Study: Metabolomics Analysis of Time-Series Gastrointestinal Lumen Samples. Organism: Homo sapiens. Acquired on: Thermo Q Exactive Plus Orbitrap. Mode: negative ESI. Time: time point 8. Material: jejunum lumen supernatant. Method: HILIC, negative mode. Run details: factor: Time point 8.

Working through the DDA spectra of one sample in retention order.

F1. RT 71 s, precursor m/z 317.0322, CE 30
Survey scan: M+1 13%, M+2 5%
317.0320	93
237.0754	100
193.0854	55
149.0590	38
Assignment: Assigned ions: 237.0754 C12H13O5-, 193.0854 C11H13O3-. Likely formula C12H14O8S ([M-H]-, ion C12H13O8S-). Estimated probability 0.99.

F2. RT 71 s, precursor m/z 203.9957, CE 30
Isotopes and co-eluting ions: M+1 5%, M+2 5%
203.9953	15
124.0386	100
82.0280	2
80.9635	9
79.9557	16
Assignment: Assigned ions: 124.0386 C6H6NO2-, 80.9635 HO3S-. Likely formula C6H7NO5S ([M-H]-, ion C6H6NO5S-). Class: Organic sulfuric acids and derivatives. Estimated probability 1.00.
Structure candidates for C6H7NO5S [M-H]-, most likely first: 0.10 (3-amino-5-hydroxyphenyl) hydrogen sulfate, Nc1cc(O)cc(OS(=O)(=O)O)c1; 0.90 something else

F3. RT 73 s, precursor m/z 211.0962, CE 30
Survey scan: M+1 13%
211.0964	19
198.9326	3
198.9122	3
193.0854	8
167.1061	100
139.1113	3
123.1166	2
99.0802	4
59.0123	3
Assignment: Peaks explained: 193.0854 C11H13O3-, 167.1061 C10H15O2-. Best ion formula, uncertain: C11H15O4-. Estimated probability 0.63.
Structure candidates for C11H16O4 [M-H]-, most likely first: 0.16 Methylenolactocin, C=C1C(=O)OC(CCCCC)C1C(=O)O; 0.07 4-pentyl-3,3a,4,6a-tetrahydrofuro[2,3-c]furan-2,6-dione, CCCCCC1OC(=O)C2OC(=O)CC12; 0.77 something else

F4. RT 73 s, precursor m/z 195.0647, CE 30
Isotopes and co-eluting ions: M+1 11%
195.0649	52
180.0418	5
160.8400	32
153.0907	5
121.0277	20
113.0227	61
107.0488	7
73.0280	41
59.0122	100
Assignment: Best ion formula, uncertain: C10H11O4-. Estimated probability 0.71.

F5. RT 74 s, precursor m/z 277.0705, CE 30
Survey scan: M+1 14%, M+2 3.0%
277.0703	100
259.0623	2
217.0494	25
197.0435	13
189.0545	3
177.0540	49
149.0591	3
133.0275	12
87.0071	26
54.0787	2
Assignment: Assigned ions: 217.0494 C12H9O4-, 197.0435 C9H9O5-, 177.0540 C10H9O3-, 87.0071 C3H3O3-. Composition C14H13O6-; not identified further. Estimated probability 0.99.
